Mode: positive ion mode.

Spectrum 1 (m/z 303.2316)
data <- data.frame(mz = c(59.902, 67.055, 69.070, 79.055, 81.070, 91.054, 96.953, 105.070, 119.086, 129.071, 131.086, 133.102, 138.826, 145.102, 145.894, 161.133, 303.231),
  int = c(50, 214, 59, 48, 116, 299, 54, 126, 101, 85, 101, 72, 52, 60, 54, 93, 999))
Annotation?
The ion is C20H31O2+. Likely class: Fatty Acyls. Eluted at 385 s.
Annotated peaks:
  67.055: C5H7+
  69.070: C5H9+
  79.055: C6H7+
  81.070: C6H9+
  91.054: C7H7+
  105.070: C8H9+
  119.086: C9H11+
  129.071: C10H9+
  131.086: C10H11+
  133.102: C10H13+
  145.102: C11H13+
  161.133: C12H17+
  303.231: precursor

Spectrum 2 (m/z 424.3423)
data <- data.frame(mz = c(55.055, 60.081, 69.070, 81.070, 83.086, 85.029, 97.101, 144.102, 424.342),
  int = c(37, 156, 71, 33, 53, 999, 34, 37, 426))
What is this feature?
The ion is C25H46NO4+. Likely class: Fatty Acyls. Eluted at 386 s.
Annotated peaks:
  60.081: C3H10N+
  69.070: C5H9+
  83.086: C6H11+
  85.029: C4H5O2+
  424.342: precursor

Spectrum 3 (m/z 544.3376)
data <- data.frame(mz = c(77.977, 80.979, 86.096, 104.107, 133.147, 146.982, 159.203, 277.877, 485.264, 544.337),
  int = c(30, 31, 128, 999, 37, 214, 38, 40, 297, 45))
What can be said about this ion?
Likely formula C26H52NO7P ([M+Na]+, ion C26H52NNaO7P+). Likely class: Glycerophospholipids. Eluted at 387 s.
Annotated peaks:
  86.096: C5H12N+
  104.107: C5H14NO+
  146.982: C2H5NaO4P+
  485.264: C23H43NaO7P+ (C3H9N lost)
  544.337: precursor

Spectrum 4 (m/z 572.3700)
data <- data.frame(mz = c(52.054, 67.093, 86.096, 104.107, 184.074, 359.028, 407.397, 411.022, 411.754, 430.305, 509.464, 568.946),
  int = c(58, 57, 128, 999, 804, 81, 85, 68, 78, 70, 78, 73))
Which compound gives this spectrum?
[M+H]+ of LPC 22:4, C30H54NO7P (rule-based lipid annotation). The chain is known only by its carbons and double bonds. Eluted at 390 s.
Annotated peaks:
  86.096: C5H12N+
  104.107: C5H14NO+
  184.074: C5H15NO4P+

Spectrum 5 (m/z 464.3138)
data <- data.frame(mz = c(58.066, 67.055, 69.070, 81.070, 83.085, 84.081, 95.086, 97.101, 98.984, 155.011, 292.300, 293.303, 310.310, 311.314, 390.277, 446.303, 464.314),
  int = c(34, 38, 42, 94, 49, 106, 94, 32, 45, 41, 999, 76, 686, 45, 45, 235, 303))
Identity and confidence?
Likely formula C23H46NO6P ([M+H]+, ion C23H47NO6P+). Eluted at 391 s.
Annotated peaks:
  69.070: C5H9+
  81.070: C6H9+
  83.085: C6H11+
  84.081: C5H10N+
  95.086: C7H11+
  98.984: H4O4P+
  155.011: C3H8O5P+
  292.300: C20H38N+
  310.310: C20H40NO+
  390.277: C20H41NO4P+ (C3H6O2 lost)
  446.303: C23H45NO5P+ (H2O lost)
  464.314: precursor
Possible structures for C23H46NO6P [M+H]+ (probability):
  CCCCCC=CCC=CCCCCCCCCNCCOP(=O)(O)OCC(O)CO (in silico), p=13%
  none of these, p=87%

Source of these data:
Organism: Mus musculus
MS platform: Q Exactive
Preparation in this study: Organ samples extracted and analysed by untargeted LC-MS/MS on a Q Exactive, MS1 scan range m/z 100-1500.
Material: blood
Sex: female
Project: ABX 3D Mouse Plates 22-28
Tags: 3DMouse
